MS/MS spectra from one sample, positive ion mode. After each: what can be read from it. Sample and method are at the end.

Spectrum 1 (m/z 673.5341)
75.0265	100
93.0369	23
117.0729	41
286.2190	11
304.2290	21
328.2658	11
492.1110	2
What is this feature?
Not annotated. Eluted at 613 s.

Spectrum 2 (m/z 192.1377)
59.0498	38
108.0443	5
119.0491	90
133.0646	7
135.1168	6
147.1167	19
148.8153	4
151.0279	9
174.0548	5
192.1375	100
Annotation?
The ion is C12H18NO+. Likely class: Benzene and substituted derivatives. Eluted at 578 s.
Assigned peaks: 59.0498 C3H7O+ | 108.0443 C6H6NO+ | 119.0491 C8H7O+ | 133.0646 C9H9O+ | 135.1168 C10H15+ | 147.1167 C11H15+ | 192.1375 precursor

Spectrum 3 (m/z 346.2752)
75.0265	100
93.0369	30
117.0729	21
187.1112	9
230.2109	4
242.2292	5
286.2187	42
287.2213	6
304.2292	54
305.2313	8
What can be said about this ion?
Unassigned. Eluted at 624 s.

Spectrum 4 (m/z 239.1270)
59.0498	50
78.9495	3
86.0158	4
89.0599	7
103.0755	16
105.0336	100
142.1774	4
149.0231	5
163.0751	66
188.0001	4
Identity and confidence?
Likely formula C13H18O4 ([M+H]+, ion C13H19O4+). Eluted at 619 s.
Assigned peaks: 59.0498 C3H7O+ | 89.0599 C4H9O2+ | 103.0755 C5H11O2+ | 105.0336 C7H5O+ | 163.0751 C10H11O2+
Ranked candidates for C13H18O4 [M+H]+: 2-[2-(2-methoxyethoxy)ethoxy]-1-phenylethanone, COCCOCCOCC(=O)c1ccccc1 (0.14) | 1-(2-hydroxypropoxy)propan-2-yl benzoate, CC(O)COCC(C)OC(=O)c1ccccc1 (0.09) | something else (0.77)

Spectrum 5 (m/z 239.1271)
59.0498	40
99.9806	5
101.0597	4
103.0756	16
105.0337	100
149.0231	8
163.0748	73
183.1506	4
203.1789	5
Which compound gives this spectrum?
Likely formula C13H18O4 ([M+H]+, ion C13H19O4+). Eluted at 608 s.
Assigned peaks: 59.0498 C3H7O+ | 101.0597 C5H9O2+ | 103.0756 C5H11O2+ | 105.0337 C7H5O+ | 163.0748 C10H11O2+
Ranked candidates for C13H18O4 [M+H]+: 2-[2-(2-methoxyethoxy)ethoxy]-1-phenylethanone, COCCOCCOCC(=O)c1ccccc1 (0.14) | 1-(2-hydroxypropoxy)propan-2-yl benzoate, CC(O)COCC(C)OC(=O)c1ccccc1 (0.09) | something else (0.77)

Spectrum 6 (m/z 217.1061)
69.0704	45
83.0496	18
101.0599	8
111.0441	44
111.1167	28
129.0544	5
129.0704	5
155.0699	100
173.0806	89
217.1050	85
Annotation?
No annotation. Eluted at 569 s.

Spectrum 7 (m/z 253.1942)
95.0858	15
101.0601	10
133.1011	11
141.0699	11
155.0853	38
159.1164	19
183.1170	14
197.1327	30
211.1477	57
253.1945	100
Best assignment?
The ion is C19H25+. Eluted at 570 s.
Assigned peaks: 95.0858 C7H11+ | 133.1011 C10H13+ | 141.0699 C11H9+ | 155.0853 C12H11+ | 159.1164 C12H15+ | 183.1170 C14H15+ | 197.1327 C15H17+ | 211.1477 C16H19+ | 253.1945 precursor

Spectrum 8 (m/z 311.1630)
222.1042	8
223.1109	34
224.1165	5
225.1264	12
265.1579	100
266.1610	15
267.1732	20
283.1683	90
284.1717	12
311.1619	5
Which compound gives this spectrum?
The ion is C20H23O3+. Eluted at 591 s.
Assigned peaks: 223.1109 C16H15O+ | 225.1264 C16H17O+ | 265.1579 C19H21O+ | 267.1732 C19H23O+ | 283.1683 C19H23O2+ | 311.1619 precursor

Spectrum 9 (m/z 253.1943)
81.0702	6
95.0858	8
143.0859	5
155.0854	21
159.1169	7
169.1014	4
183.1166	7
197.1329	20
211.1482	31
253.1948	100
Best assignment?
The ion is C19H25+. Eluted at 582 s.
Assigned peaks: 81.0702 C6H9+ | 95.0858 C7H11+ | 143.0859 C11H11+ | 155.0854 C12H11+ | 159.1169 C12H15+ | 169.1014 C13H13+ | 183.1166 C14H15+ | 197.1329 C15H17+ | 211.1482 C16H19+ | 253.1948 precursor

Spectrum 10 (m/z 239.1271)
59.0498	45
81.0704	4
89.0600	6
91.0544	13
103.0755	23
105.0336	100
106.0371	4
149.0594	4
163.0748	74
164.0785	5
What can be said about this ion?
Likely formula C13H18O4 ([M+H]+, ion C13H19O4+). Eluted at 596 s.
Assigned peaks: 59.0498 C3H7O+ | 89.0600 C4H9O2+ | 91.0544 C7H7+ | 103.0755 C5H11O2+ | 105.0336 C7H5O+ | 149.0594 C9H9O2+ | 163.0748 C10H11O2+
Ranked candidates for C13H18O4 [M+H]+: 2-[2-(2-methoxyethoxy)ethoxy]-1-phenylethanone, COCCOCCOCC(=O)c1ccccc1 (0.14) | 1-(2-hydroxypropoxy)propan-2-yl benzoate, CC(O)COCC(C)OC(=O)c1ccccc1 (0.09) | something else (0.77)

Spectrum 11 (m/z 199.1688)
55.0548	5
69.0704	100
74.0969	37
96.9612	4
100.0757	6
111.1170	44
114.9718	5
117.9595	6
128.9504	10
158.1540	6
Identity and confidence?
Likely formula C12H22O2 ([M+H]+, ion C12H23O2+). Eluted at 620 s.
Assigned peaks: 55.0548 C4H7+ | 69.0704 C5H9+ | 111.1170 C8H15+

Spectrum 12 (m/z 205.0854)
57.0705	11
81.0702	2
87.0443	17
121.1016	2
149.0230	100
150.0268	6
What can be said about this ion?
The ion is C12H13O3+. Eluted at 600 s.
Assigned peaks: 57.0705 C4H9+ | 87.0443 C4H7O2+ | 149.0230 C8H5O3+

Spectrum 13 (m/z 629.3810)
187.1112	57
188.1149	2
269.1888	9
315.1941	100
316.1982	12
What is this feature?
The ion is C40H53O6+. Likely class: Prenol lipids. Eluted at 587 s.
Assigned peaks: 187.1112 C13H15O+ | 269.1888 C19H25O+ | 315.1941 C20H27O3+

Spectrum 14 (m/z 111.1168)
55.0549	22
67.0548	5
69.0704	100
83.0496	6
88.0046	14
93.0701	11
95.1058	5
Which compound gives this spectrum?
The ion is C8H15+. May be an in-source fragment. Eluted at 621 s.
Assigned peaks: 55.0549 C4H7+ | 67.0548 C5H7+ | 69.0704 C5H9+

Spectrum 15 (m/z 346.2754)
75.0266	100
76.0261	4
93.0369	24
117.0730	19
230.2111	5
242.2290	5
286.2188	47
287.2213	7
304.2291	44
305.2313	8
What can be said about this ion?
No annotation. Eluted at 593 s.

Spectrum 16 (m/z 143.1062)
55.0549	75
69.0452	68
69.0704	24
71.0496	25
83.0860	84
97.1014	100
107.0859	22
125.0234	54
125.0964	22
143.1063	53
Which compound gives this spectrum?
Likely formula C8H14O2 ([M+H]+, ion C8H15O2+). Eluted at 575 s.
Assigned peaks: 55.0549 C4H7+ | 69.0704 C5H9+ | 71.0496 C4H7O+ | 83.0860 C6H11+ | 97.1014 C7H13+ | 107.0859 C8H11+ | 125.0964 C8H13O+ | 143.1063 precursor
Ranked candidates for C8H14O2 [M+H]+: CCCC1CCCC(=O)O1 (0.14) | Cyclohexyl acetate, CC(=O)OC1CCCCC1 (0.07) | hex-2-enyl acetate, CCCC=CCOC(C)=O (0.03) | something else (0.76)

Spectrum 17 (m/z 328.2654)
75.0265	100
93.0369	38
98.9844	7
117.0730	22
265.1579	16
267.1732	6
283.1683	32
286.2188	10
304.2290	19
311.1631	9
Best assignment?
Unknown. Eluted at 585 s.

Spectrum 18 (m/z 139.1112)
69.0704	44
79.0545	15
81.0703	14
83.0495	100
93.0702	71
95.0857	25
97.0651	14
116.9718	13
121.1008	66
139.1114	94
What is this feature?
The ion is C9H15O+. Eluted at 579 s.
Assigned peaks: 69.0704 C5H9+ | 79.0545 C6H7+ | 81.0703 C6H9+ | 83.0495 C5H7O+ | 93.0702 C7H9+ | 95.0857 C7H11+ | 97.0651 C6H9O+ | 121.1008 C9H13+ | 139.1114 precursor
Ranked candidates for C9H14O [M+H]+: 2,4-Nonadienal, CCCCC=CC=CC=O (0.15) | Isophorone, CC1=CC(=O)CC(C)(C)C1 (0.10) | CC(C)C1C=CC(=O)CC1 (0.04) | something else (0.71)

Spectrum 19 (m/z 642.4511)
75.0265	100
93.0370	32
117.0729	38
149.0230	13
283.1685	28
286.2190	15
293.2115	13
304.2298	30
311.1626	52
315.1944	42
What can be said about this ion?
No confident match or formula. Eluted at 580 s.

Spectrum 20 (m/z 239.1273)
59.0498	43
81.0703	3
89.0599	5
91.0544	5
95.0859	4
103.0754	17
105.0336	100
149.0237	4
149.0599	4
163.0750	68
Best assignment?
Likely formula C13H18O4 ([M+H]+, ion C13H19O4+). Eluted at 585 s.
Assigned peaks: 59.0498 C3H7O+ | 89.0599 C4H9O2+ | 91.0544 C7H7+ | 103.0754 C5H11O2+ | 105.0336 C7H5O+ | 149.0599 C9H9O2+ | 163.0750 C10H11O2+
Ranked candidates for C13H18O4 [M+H]+: 2-[2-(2-methoxyethoxy)ethoxy]-1-phenylethanone, COCCOCCOCC(=O)c1ccccc1 (0.14) | 1-(2-hydroxypropoxy)propan-2-yl benzoate, CC(O)COCC(C)OC(=O)c1ccccc1 (0.09) | something else (0.77)

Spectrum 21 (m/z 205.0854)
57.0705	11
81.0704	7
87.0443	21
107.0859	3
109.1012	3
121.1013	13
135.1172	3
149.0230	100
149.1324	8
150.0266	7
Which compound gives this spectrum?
The ion is C12H13O3+. Eluted at 620 s.
Assigned peaks: 57.0705 C4H9+ | 81.0704 C6H9+ | 87.0443 C4H7O2+ | 121.1013 C9H13+ | 149.0230 C8H5O3+

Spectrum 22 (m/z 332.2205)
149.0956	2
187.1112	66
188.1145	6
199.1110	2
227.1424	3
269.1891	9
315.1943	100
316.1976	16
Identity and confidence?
The ion is C20H30NO3+. Eluted at 576 s.
Assigned peaks: 187.1112 C13H15O+ | 269.1891 C19H25O+ | 315.1943 C20H27O3+

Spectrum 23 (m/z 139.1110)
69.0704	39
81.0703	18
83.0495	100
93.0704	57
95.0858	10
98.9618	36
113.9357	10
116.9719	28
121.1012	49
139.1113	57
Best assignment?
The ion is C9H15O+. Eluted at 612 s.
Assigned peaks: 69.0704 C5H9+ | 81.0703 C6H9+ | 83.0495 C5H7O+ | 93.0704 C7H9+ | 95.0858 C7H11+ | 121.1012 C9H13+ | 139.1113 precursor

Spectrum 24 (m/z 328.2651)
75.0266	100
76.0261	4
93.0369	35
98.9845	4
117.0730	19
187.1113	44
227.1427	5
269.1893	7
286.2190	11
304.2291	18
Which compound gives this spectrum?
Unassigned. Eluted at 627 s.

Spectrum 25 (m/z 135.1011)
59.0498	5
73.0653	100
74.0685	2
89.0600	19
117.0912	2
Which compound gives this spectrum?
The ion is C6H15O3+. Likely class: Organooxygen compounds. Eluted at 584 s.
Assigned peaks: 59.0498 C3H7O+ | 73.0653 C4H9O+ | 89.0600 C4H9O2+

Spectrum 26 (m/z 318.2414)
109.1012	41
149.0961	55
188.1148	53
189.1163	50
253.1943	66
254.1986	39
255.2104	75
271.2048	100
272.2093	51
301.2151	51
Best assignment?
Likely formula C20H28O2 ([M+NH4]+, ion C20H32NO2+). Eluted at 588 s.
Assigned peaks: 109.1012 C8H13+ | 149.0961 C10H13O+ | 253.1943 C19H25+ | 255.2104 C19H27+ | 271.2048 C19H27O+ | 301.2151 C20H29O2+
Ranked candidates for C20H28O2 [M+NH4]+: dehydroabietic acid, CC(C)c1ccc2c(c1)CCC1C(C)(C(=O)O)CCCC21C (0.22) | something else (0.78)

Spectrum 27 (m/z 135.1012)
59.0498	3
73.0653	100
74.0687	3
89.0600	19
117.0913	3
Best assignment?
The ion is C6H15O3+. Likely class: Organooxygen compounds. Eluted at 616 s.
Assigned peaks: 73.0653 C4H9O+ | 89.0600 C4H9O2+

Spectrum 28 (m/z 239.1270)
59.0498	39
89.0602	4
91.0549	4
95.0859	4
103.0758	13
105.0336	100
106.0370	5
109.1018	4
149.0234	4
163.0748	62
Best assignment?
Likely formula C13H18O4 ([M+H]+, ion C13H19O4+). Eluted at 574 s.
Assigned peaks: 59.0498 C3H7O+ | 89.0602 C4H9O2+ | 91.0549 C7H7+ | 95.0859 C7H11+ | 103.0758 C5H11O2+ | 105.0336 C7H5O+ | 163.0748 C10H11O2+
Ranked candidates for C13H18O4 [M+H]+: 2-[2-(2-methoxyethoxy)ethoxy]-1-phenylethanone, COCCOCCOCC(=O)c1ccccc1 (0.14) | 1-(2-hydroxypropoxy)propan-2-yl benzoate, CC(O)COCC(C)OC(=O)c1ccccc1 (0.09) | something else (0.77)

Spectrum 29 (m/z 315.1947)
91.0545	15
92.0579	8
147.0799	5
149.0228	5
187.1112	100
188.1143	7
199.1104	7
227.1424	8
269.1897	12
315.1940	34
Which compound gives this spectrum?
C20H26O3, [M+H]+: 1,4a-dimethyl-9-oxo-7-propan-2-yl-3,4,10,10a-tetrahydro-2H-phenanthrene-1-carboxylic acid or an isomer (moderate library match). CC(C)c1ccc2c(c1)C(=O)CC1C(C)(C(=O)O)CCCC21C. Class: Lipids and lipid-like molecules / Prenol lipids. Eluted at 605 s.
Assigned peaks: 147.0799 C10H11O+ | 187.1112 C13H15O+ | 227.1424 C16H19O+ | 269.1897 C19H25O+ | 315.1940 precursor

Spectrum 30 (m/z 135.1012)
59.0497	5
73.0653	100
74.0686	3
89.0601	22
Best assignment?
The ion is C6H15O3+. Likely class: Organooxygen compounds. Eluted at 595 s.
Assigned peaks: 59.0497 C3H7O+ | 73.0653 C4H9O+ | 89.0601 C4H9O2+

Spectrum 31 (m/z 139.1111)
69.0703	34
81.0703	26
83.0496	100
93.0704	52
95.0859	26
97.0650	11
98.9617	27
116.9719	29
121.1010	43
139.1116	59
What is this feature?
The ion is C9H15O+. Eluted at 601 s.
Assigned peaks: 69.0703 C5H9+ | 81.0703 C6H9+ | 83.0496 C5H7O+ | 93.0704 C7H9+ | 95.0859 C7H11+ | 97.0650 C6H9O+ | 121.1010 C9H13+ | 139.1116 precursor
Ranked candidates for C9H14O [M+H]+: 2,4-Nonadienal, CCCCC=CC=CC=O (0.15) | Isophorone, CC1=CC(=O)CC(C)(C)C1 (0.10) | CC(C)C1C=CC(=O)CC1 (0.04) | something else (0.71)

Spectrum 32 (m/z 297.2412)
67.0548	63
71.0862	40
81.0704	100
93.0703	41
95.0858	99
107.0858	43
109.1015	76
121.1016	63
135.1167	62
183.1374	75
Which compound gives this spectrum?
The ion is C18H33O3+. Eluted at 628 s.
Assigned peaks: 67.0548 C5H7+ | 71.0862 C5H11+ | 81.0704 C6H9+ | 93.0703 C7H9+ | 95.0858 C7H11+ | 107.0858 C8H11+ | 109.1015 C8H13+ | 121.1016 C9H13+ | 135.1167 C10H15+ | 183.1374 C11H19O2+

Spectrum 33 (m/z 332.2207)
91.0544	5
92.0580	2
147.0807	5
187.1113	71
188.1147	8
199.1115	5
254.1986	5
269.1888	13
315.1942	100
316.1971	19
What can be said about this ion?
The ion is C20H30NO3+. Eluted at 597 s.
Assigned peaks: 91.0544 C7H7+ | 147.0807 C10H11O+ | 187.1113 C13H15O+ | 199.1115 C14H15O+ | 269.1888 C19H25O+ | 315.1942 C20H27O3+

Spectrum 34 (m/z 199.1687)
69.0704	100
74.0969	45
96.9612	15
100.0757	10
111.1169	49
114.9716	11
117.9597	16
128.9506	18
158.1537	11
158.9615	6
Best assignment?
Likely formula C12H22O2 ([M+H]+, ion C12H23O2+). Eluted at 609 s.
Assigned peaks: 69.0704 C5H9+ | 111.1169 C8H15+

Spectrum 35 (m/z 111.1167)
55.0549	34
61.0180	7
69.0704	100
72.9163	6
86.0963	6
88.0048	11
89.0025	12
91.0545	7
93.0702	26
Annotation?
The ion is C8H15+. Eluted at 584 s.
Assigned peaks: 55.0549 C4H7+ | 69.0704 C5H9+

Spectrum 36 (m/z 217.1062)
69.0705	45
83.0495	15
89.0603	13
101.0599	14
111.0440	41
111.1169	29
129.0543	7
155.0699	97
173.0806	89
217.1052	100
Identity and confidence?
Unknown. Eluted at 591 s.

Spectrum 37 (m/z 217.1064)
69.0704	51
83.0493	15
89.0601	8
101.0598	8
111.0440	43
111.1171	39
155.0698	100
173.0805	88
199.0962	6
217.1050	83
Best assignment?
No annotation. Eluted at 602 s.

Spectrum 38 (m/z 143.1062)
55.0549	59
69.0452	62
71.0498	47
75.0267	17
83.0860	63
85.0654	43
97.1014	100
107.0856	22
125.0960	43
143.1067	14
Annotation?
Likely formula C8H14O2 ([M+H]+, ion C8H15O2+). Eluted at 596 s.
Assigned peaks: 55.0549 C4H7+ | 71.0498 C4H7O+ | 83.0860 C6H11+ | 85.0654 C5H9O+ | 97.1014 C7H13+ | 107.0856 C8H11+ | 125.0960 C8H13O+ | 143.1067 precursor
Ranked candidates for C8H14O2 [M+H]+: CCCC1CCCC(=O)O1 (0.14) | Cyclohexyl acetate, CC(=O)OC1CCCCC1 (0.07) | hex-2-enyl acetate, CCCC=CCOC(C)=O (0.03) | something else (0.76)

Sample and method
Listed for the study as a whole: Bacteria, Fungi
MS platform: Q Exactive Plus
Setting: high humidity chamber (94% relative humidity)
Material: building material coupon swab
Dataset: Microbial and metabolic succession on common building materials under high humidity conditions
Keywords: metabolomics, built environment
Accession: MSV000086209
